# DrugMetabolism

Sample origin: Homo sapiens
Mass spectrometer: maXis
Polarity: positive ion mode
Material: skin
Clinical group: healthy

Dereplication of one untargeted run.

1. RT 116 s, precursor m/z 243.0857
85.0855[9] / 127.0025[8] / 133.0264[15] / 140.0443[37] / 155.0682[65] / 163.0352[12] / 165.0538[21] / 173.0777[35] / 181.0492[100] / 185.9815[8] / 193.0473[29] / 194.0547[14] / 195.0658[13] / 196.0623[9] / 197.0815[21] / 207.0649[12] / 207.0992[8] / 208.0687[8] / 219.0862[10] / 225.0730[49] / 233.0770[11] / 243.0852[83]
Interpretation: C11H15O6+; most likely C11H14O6 as [M+H]+. No structure assigned.
Ranked candidates for C11H14O6 [M+H]+: 26% 2,3-dihydroxy-1-(4-hydroxy-3,5-dimethoxyphenyl)propan-1-one, COc1cc(C(=O)C(O)CO)cc(OC)c1O; 5% 3,3-dihydroxy-1-(4-hydroxy-3,5-dimethoxyphenyl)propan-1-one, COc1cc(C(=O)CC(O)O)cc(OC)c1O; 3% syringylglycerol, COc1cc(C(=O)OCCO)cc(OC)c1O; 66% something else
Assigned peaks: 127.0025 C5H3O4+; 133.0264 C8H5O2+; 155.0682 C8H11O3+ (C3H4O3 lost); 165.0538 C9H9O3+ (C2H6O3 lost); 181.0492 C9H9O4+ (C2H6O2 lost); 193.0473 C10H9O4+ (CH6O2 lost); 195.0658 C10H11O4+ (CH4O2 lost); 197.0815 C10H13O4+ (CH2O2 lost); 207.0649 C11H11O4+ (2 H2O lost); 225.0730 C11H13O5+ (H2O lost); 243.0852 C11H15O6+ (precursor)

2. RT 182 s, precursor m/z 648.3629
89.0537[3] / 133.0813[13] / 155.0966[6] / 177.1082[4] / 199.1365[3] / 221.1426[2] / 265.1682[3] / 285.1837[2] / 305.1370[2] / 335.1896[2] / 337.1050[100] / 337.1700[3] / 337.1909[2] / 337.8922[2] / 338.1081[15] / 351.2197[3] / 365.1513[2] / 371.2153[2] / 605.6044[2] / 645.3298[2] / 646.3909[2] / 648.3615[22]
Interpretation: Ion C39H44F2N7+; neutral C39H43F2N7, RDBE 21; structure open.
Assigned peaks: 133.0813 C7H11F2+; 155.0966 C8H12FN2+; 648.3615 C39H44F2N7+ (precursor)

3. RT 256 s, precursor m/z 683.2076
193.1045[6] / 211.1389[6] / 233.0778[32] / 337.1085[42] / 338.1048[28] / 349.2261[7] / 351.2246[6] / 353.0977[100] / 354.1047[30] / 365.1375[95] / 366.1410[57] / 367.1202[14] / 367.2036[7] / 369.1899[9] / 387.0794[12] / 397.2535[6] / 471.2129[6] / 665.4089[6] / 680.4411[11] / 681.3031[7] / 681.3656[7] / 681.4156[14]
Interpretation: The ion is C36H36NaO12+.
Assigned peaks: 193.1045 C8H17O5+; 387.0794 C21H16NaO6+; 397.2535 C29H33O+

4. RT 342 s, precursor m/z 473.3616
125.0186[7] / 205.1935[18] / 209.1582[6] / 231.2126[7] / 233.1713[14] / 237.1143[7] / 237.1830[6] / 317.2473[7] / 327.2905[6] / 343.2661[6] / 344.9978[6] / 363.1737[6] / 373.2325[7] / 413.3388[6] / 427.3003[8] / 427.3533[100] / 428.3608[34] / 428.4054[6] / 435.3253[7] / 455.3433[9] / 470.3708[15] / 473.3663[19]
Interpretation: The ion is C30H49O4+.
Assigned peaks: 205.1935 C15H25+; 233.1713 C12H25O4+; 237.1830 C15H25O2+; 317.2473 C21H33O2+; 327.2905 C20H39O3+; 373.2325 C23H33O4+; 413.3388 C28H45O2+ (C2H4O2 lost); 427.3533 C29H47O2+ (CH2O2 lost)
